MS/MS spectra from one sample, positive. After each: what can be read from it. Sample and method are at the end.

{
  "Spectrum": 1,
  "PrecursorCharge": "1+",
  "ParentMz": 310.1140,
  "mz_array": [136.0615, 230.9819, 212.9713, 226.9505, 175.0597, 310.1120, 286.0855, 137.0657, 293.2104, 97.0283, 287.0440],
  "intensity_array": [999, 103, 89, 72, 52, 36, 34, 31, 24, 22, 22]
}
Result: Ion C12H16N5O5+, likely [M+H]+ of C12H15N5O5; structure open. (p = 0.98). Elutes at 56 s.
Annotated peaks: 310.1120: C12H16N5O5+ precursor; 175.0597: C7H11O5+; 136.0615: C5H6N5+
Candidates for C12H15N5O5 [M+H]+, with the chance of each: CC(=O)OCC1OC(n2cnc3c(N)ncnc32)C(O)C1O: 0.36; CC(=O)OC1C(O)C(CO)OC1n1cnc2c(N)ncnc21: 0.12; CC(=O)OC1C(CO)OC(n2cnc3c(N)ncnc32)C1O: 0.04; not listed: 0.48

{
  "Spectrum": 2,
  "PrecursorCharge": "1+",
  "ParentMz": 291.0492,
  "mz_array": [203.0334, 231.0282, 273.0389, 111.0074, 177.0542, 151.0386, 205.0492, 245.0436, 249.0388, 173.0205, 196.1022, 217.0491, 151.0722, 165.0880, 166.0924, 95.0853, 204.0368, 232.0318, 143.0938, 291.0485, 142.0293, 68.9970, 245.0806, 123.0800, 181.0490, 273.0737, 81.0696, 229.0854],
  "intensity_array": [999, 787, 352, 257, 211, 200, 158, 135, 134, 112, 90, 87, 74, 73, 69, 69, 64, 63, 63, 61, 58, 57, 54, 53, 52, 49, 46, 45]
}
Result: Ion C14H11O7+, likely [M+H]+ of C14H10O7; structure open. (p = 0.83). Elutes at 188 s.
Annotated peaks: 291.0485: C14H11O7+ precursor; 273.0389: C14H9O6+ (H2O lost); 249.0388: C12H9O6+ (C2H2O lost); 245.0436: C13H9O5+ (CH2O2 lost); 231.0282: C12H7O5+ (C2H4O2 lost); 217.0491: C12H9O4+ (C2H2O3 lost); 205.0492: C11H9O4+ (C3H2O3 lost); 203.0334: C11H7O4+ (C3H4O3 lost); 177.0542: C10H9O3+; 151.0386: C8H7O3+; 111.0074: C5H3O3+; 68.9970: C3HO2+

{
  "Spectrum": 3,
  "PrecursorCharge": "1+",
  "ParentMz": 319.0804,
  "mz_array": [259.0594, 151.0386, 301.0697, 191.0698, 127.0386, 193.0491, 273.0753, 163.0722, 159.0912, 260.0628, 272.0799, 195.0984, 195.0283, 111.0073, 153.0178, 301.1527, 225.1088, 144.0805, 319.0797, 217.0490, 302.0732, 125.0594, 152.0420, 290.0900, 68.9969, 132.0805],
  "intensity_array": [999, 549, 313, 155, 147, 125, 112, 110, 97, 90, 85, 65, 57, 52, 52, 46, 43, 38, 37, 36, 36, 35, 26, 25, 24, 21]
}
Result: The ion is C16H15O7+. (p = 1.00). Elutes at 197 s.
Annotated peaks: 319.0797: C16H15O7+ precursor; 301.0697: C16H13O6+ (H2O lost); 273.0753: C15H13O5+ (CH2O2 lost); 259.0594: C14H11O5+ (C2H4O2 lost); 195.0283: C9H7O5+; 193.0491: C10H9O4+; 191.0698: C11H11O3+; 153.0178: C7H5O4+; 151.0386: C8H7O3+; 127.0386: C6H7O3+; 111.0073: C5H3O3+

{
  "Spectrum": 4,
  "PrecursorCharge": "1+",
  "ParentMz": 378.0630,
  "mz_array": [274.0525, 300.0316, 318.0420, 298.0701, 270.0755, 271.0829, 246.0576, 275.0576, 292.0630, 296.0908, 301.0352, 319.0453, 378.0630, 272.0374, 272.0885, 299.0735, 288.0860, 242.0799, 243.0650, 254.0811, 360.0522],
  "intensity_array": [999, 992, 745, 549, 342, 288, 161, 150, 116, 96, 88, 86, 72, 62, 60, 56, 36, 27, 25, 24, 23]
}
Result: Best ion formula, uncertain: C17H16NO7S+. (p = 0.56). Elutes at 203 s.
Annotated peaks: 378.0630: C17H16NO7S+ precursor; 318.0420: C15H12NO5S+ (C2H4O2 lost); 300.0316: C15H10NO4S+ (C2H6O3 lost); 298.0701: C16H12NO5+ (CH4O2S lost); 296.0908: C17H14NO4+ (H2O3S lost); 292.0630: C14H14NO4S+ (C3H2O3 lost); 274.0525: C14H12NO3S+; 272.0374: C14H10NO3S+; 271.0829: C15H13NO4+•; 270.0755: C15H12NO4+; 246.0576: C13H12NO2S+

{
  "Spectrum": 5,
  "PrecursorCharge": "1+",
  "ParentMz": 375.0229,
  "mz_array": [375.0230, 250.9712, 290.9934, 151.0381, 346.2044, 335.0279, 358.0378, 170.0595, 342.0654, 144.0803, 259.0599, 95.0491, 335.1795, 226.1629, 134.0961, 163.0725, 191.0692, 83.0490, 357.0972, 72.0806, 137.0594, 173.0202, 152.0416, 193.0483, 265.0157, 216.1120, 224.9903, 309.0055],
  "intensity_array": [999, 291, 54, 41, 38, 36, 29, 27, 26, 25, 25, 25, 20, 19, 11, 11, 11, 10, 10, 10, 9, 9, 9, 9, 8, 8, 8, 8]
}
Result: Ion C16H13ClNaO7+, likely [M+Na]+ of C16H13ClO7; structure open. (p = 0.91). Elutes at 208 s.
Annotated peaks: 375.0230: C16H13ClNaO7+ precursor; 259.0599: C14H11O5+; 250.9712: C9H5ClNaO5+; 151.0381: C8H7O3+; 95.0491: C6H7O+

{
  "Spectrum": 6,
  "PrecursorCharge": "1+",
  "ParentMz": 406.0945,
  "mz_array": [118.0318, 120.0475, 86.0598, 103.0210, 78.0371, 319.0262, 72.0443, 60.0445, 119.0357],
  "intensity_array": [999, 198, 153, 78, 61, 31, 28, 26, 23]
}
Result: Best ion formula, uncertain: C19H20NO7S+. (p = 0.68). Elutes at 218 s.
Annotated peaks: 120.0475: C4H10NOS+; 118.0318: C4H8NOS+; 103.0210: C4H7OS+; 86.0598: C4H8NO+; 78.0371: C2H8NS+

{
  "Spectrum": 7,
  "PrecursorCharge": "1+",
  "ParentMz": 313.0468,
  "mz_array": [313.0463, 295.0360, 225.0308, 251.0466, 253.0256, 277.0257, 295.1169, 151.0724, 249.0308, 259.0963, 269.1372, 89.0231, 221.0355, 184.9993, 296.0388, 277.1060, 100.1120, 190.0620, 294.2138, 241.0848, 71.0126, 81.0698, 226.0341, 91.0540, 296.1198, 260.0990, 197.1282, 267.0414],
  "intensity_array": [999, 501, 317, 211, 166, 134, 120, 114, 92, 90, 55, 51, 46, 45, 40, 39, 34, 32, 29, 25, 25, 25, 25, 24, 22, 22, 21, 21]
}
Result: Ion C14H14ClO6+, likely [M+H]+ of C14H13ClO6; structure open. (p = 0.97). Elutes at 220 s.
Annotated peaks: 313.0463: C14H14ClO6+ precursor; 295.0360: C14H12ClO5+ (H2O lost); 277.0257: C14H10ClO4+ (2 H2O lost); 267.0414: C13H12ClO4+ (CH2O2 lost); 253.0256: C12H10ClO4+ (C2H4O2 lost); 251.0466: C13H12ClO3+ (CH2O3 lost); 249.0308: C13H10ClO3+ (CH2O2 + H2O lost); 225.0308: C11H10ClO3+ (C3H4O3 lost); 221.0355: C12H10ClO2+ (C2H4O4 lost); 184.9993: C8H6ClO3+; 91.0540: C7H7+; 89.0231: C3H5O3+; 81.0698: C6H9+; 71.0126: C3H3O2+

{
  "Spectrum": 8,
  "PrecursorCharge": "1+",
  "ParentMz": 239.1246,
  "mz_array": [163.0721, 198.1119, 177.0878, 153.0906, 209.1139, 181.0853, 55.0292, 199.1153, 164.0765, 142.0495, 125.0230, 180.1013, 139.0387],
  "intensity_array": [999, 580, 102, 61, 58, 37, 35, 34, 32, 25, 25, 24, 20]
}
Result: The ion is C11H20NaO4+. Another ion of the same compound would help confirm this. (p = 0.91). Elutes at 226 s.
Annotated peaks: 209.1139: C10H18NaO3+ (CH2O lost); 177.0878: C9H14NaO2+ (C2H6O2 lost); 163.0721: C8H12NaO2+ (C3H8O2 lost); 153.0906: C9H13O2+ (C2H7NaO2 lost)

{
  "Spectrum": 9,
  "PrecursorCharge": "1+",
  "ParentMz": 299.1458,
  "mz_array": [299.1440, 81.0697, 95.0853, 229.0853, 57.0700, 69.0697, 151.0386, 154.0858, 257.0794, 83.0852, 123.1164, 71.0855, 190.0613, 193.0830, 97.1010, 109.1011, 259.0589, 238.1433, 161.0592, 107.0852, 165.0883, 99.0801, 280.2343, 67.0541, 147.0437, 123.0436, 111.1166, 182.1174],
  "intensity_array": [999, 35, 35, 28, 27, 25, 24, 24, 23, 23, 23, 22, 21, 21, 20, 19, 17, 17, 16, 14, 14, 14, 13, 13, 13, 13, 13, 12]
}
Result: The ion is C13H24NaO6+. Another ion of the same compound would help confirm this. (p = 0.91). Elutes at 228 s.
Annotated peaks: 299.1440: C13H24NaO6+ precursor; 193.0830: C9H14NaO3+; 165.0883: C8H14NaO2+; 161.0592: C10H9O2+; 151.0386: C8H7O3+; 147.0437: C9H7O2+; 123.1164: C9H15+; 123.0436: C7H7O2+; 111.1166: C8H15+; 109.1011: C8H13+; 107.0852: C8H11+; 99.0801: C6H11O+; 97.1010: C7H13+; 95.0853: C7H11+; 83.0852: C6H11+; 81.0697: C6H9+; 71.0855: C5H11+; 69.0697: C5H9+; 67.0541: C5H7+; 57.0700: C4H9+

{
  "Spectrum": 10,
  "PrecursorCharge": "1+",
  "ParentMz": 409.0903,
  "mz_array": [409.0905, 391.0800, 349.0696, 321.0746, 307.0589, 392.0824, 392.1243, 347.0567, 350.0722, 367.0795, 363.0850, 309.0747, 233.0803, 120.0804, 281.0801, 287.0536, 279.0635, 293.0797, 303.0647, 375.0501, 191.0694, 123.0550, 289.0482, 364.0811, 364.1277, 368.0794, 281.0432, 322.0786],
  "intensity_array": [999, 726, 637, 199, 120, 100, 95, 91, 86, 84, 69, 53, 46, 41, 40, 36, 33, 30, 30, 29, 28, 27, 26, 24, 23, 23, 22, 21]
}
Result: The ion is C22H17O8+. (p = 1.00). Elutes at 229 s.
Annotated peaks: 409.0905: C22H17O8+ precursor; 391.0800: C22H15O7+ (H2O lost); 367.0795: C20H15O7+ (C2H2O lost); 363.0850: C21H15O6+ (CH2O2 lost); 349.0696: C20H13O6+ (C2H4O2 lost); 321.0746: C19H13O5+ (C3H4O3 lost); 309.0747: C18H13O5+; 307.0589: C18H11O5+; 303.0647: C19H11O4+; 293.0797: C18H13O4+; 287.0536: C15H11O6+; 281.0801: C17H13O4+; 279.0635: C17H11O4+

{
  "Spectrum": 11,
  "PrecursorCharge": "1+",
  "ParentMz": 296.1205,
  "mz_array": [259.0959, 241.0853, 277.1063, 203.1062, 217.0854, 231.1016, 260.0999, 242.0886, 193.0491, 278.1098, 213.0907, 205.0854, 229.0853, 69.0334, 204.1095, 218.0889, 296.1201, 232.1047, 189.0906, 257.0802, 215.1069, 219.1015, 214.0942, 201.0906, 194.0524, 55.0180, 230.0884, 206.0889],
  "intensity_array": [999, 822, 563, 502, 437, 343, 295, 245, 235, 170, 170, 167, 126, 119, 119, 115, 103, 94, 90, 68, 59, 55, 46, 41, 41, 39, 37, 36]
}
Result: No annotation. Elutes at 232 s.

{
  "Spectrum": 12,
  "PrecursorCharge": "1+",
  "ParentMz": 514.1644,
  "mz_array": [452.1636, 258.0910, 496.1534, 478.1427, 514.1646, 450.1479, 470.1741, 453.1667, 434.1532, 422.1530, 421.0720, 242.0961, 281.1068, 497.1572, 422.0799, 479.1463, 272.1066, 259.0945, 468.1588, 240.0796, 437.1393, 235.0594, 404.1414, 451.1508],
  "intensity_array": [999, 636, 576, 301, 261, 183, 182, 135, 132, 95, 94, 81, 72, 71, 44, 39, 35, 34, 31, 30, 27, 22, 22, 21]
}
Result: C23H22F2N7O5+ fits the precursor and fragments; [M+H]+ of C23H21F2N7O5. Structure not assigned. Elutes at 236 s.
Annotated peaks: 514.1646: C23H22F2N7O5+ precursor; 496.1534: C23H20F2N7O4+ (H2O lost); 478.1427: C23H18F2N7O3+ (2 H2O lost); 470.1741: C22H22F2N7O3+ (CO2 lost); 452.1636: C22H20F2N7O2+ (CH2O3 lost); 450.1479: C22H18F2N7O2+ (CH2O2 + H2O lost); 434.1532: C22H18F2N7O+ (CH4O4 lost); 422.1530: C21H18F2N7O+ (C2H4O4 lost); 421.0720: C21H11F2N4O4+ (C2H11N3O lost)

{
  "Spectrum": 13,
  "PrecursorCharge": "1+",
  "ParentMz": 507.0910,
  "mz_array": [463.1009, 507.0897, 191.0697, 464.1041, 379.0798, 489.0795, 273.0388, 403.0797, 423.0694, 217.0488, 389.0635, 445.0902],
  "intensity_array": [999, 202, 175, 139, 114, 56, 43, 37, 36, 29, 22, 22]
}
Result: Best ion formula, uncertain: C26H19O11+. (p = 0.68). Elutes at 253 s.
Annotated peaks: 507.0897: C26H19O11+ precursor; 489.0795: C26H17O10+ (H2O lost); 463.1009: C25H19O9+ (CO2 lost); 379.0798: C21H15O7+; 273.0388: C14H9O6+; 191.0697: C11H11O3+

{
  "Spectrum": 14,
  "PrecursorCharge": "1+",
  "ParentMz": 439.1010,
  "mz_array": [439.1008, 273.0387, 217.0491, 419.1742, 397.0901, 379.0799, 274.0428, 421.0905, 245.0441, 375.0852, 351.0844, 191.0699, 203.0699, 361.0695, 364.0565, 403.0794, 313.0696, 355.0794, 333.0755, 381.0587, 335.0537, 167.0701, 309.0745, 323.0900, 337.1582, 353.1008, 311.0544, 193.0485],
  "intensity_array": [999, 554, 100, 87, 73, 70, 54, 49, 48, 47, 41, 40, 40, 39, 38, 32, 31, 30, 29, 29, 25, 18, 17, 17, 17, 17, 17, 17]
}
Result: The ion is C23H19O9+. (p = 0.98). Elutes at 254 s.
Annotated peaks: 439.1008: C23H19O9+ precursor; 421.0905: C23H17O8+ (H2O lost); 403.0794: C23H15O7+ (2 H2O lost); 397.0901: C21H17O8+ (C2H2O lost); 381.0587: C20H13O8+ (C3H6O lost); 379.0799: C21H15O7+ (C2H4O2 lost); 375.0852: C22H15O6+ (CH2O2 + H2O lost); 361.0695: C21H13O6+ (C2H6O3 lost); 355.0794: C19H15O7+ (C4H4O2 lost); 351.0844: C20H15O6+ (C3H4O3 lost); 335.0537: C19H11O6+; 333.0755: C20H13O5+; 313.0696: C17H13O6+; 273.0387: C14H9O6+; 245.0441: C13H9O5+; 217.0491: C12H9O4+; 203.0699: C12H11O3+; 191.0699: C11H11O3+

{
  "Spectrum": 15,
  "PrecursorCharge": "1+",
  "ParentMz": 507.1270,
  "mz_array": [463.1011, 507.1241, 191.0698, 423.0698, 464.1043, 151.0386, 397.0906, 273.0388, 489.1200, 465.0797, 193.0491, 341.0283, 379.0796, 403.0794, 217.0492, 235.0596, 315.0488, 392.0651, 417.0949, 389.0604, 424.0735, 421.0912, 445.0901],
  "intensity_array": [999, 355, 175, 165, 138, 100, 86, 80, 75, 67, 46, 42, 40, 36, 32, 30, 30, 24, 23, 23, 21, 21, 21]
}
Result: Best ion formula, uncertain: C27H23O10+. (p = 0.89). Elutes at 264 s.
Annotated peaks: 507.1241: C27H23O10+ precursor; 465.0797: C24H17O10+ (C3H6 lost); 463.1011: C25H19O9+ (C2H4O lost); 423.0698: C22H15O9+ (C5H8O lost); 397.0906: C21H17O8+; 379.0796: C21H15O7+; 341.0283: C17H9O8+; 273.0388: C14H9O6+; 193.0491: C10H9O4+; 191.0698: C11H11O3+; 151.0386: C8H7O3+

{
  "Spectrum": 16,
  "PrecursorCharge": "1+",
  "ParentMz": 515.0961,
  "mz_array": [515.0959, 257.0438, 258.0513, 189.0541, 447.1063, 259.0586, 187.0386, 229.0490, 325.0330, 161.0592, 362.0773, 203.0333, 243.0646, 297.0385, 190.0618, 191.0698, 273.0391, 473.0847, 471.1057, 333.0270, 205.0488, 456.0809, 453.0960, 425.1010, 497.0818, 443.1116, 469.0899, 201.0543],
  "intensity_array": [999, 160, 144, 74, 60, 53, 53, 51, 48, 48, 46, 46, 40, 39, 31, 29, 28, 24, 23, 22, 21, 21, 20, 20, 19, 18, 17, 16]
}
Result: The ion is C28H19O10+. (p = 0.99). Elutes at 271 s.
Annotated peaks: 515.0959: C28H19O10+ precursor; 473.0847: C26H17O9+ (C2H2O lost); 471.1057: C27H19O8+ (CO2 lost); 469.0899: C27H17O8+ (CH2O2 lost); 453.0960: C27H17O7+ (CH2O3 lost); 443.1116: C26H19O7+ (C2O3 lost); 425.1010: C26H17O6+ (C2H2O4 lost); 362.0773: C21H14O6+•; 325.0330: C17H9O7+; 297.0385: C16H9O6+; 273.0391: C14H9O6+; 259.0586: C14H11O5+; 258.0513: C14H10O5+•; 257.0438: C14H9O5+; 243.0646: C14H11O4+; 229.0490: C13H9O4+; 205.0488: C11H9O4+; 203.0333: C11H7O4+; 201.0543: C12H9O3+; 190.0618: C11H10O3+•; 189.0541: C11H9O3+; 187.0386: C11H7O3+; 161.0592: C10H9O2+

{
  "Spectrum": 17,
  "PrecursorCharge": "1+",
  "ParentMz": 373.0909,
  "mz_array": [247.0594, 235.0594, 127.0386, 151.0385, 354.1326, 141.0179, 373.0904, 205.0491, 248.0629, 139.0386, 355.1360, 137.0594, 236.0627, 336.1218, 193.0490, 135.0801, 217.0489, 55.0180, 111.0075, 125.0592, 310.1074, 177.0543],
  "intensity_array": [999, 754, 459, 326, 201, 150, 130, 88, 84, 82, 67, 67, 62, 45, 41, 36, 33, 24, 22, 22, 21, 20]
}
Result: Ion C19H17O8+, likely [M+H]+ of C19H16O8; structure open. (p = 0.98). Elutes at 272 s.
Annotated peaks: 373.0904: C19H17O8+ precursor; 247.0594: C13H11O5+; 235.0594: C12H11O5+; 205.0491: C11H9O4+; 193.0490: C10H9O4+; 151.0385: C8H7O3+; 141.0179: C6H5O4+; 139.0386: C7H7O3+; 137.0594: C8H9O2+; 127.0386: C6H7O3+

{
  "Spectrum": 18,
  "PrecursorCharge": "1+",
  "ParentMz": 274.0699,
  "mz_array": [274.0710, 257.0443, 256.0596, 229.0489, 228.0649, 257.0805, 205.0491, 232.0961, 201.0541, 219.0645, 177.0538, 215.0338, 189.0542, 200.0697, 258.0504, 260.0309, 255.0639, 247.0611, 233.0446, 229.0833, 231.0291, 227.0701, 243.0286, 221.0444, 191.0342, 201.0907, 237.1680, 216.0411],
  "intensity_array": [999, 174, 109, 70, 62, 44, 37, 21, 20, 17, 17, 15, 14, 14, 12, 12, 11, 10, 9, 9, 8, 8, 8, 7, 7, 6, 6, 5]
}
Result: The ion is C14H12NO5+. (p = 1.00). Elutes at 276 s.
Annotated peaks: 274.0710: C14H12NO5+ precursor; 257.0443: C14H9O5+ (NH3 lost); 256.0596: C14H10NO4+ (H2O lost); 243.0286: C13H7O5+ (CH5N lost); 233.0446: C12H9O5+ (C2H3N lost); 231.0291: C12H7O5+ (C2H5N lost); 229.0489: C13H9O4+ (CH3NO lost); 228.0649: C13H10NO3+ (CH2O2 lost); 221.0444: C11H9O5+ (C3H3N lost); 219.0645: C12H11O4+ (C2HNO lost); 215.0338: C12H7O4+ (C2H5NO lost); 205.0491: C11H9O4+ (C3H3NO lost); 201.0541: C12H9O3+ (C2H3NO2 lost); 200.0697: C12H10NO2+ (C2H2O3 lost); 189.0542: C11H9O3+ (C3H3NO2 lost); 177.0538: C10H9O3+ (C4H3NO2 lost)

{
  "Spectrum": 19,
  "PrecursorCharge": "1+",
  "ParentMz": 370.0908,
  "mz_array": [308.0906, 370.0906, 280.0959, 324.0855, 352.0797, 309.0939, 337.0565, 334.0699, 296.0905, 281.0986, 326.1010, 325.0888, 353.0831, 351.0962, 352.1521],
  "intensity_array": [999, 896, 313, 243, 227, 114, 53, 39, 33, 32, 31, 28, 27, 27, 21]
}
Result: Ion C19H16NO7+, likely [M+H]+ of C19H15NO7; structure open. (p = 0.97). Elutes at 277 s.
Annotated peaks: 370.0906: C19H16NO7+ precursor; 352.0797: C19H14NO6+ (H2O lost); 324.0855: C18H14NO5+ (CH2O2 lost); 308.0906: C18H14NO4+ (CH2O3 lost); 280.0959: C17H14NO3+ (C2H2O4 lost)

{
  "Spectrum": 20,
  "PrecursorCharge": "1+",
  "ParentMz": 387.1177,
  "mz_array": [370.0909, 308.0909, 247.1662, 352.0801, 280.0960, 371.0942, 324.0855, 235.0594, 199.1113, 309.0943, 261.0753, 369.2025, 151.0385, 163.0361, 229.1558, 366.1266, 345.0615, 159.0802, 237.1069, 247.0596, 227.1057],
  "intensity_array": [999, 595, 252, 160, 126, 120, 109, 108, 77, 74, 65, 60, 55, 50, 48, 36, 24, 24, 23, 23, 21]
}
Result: Best ion formula, uncertain: C19H19N2O7+. (p = 0.51). Elutes at 277 s.
Annotated peaks: 370.0909: C19H16NO7+ (NH3 lost); 352.0801: C19H14NO6+ (H2O + NH3 lost); 324.0855: C18H14NO5+ (CH5NO2 lost); 308.0909: C18H14NO4+ (CH5NO3 lost); 280.0960: C17H14NO3+; 261.0753: C14H13O5+; 235.0594: C12H11O5+; 199.1113: C14H15O+; 151.0385: C8H7O3+

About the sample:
Organism: Alternaria
Acquired on: Q Exactive
Time: 3 weeks
Method: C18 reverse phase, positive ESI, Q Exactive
Extract: ethyl acetate
Material: fungal culture extract
Dataset: Chemical and Genetic Fungal Diversity
Tags: LCMS, ALTERNARIA
Accession: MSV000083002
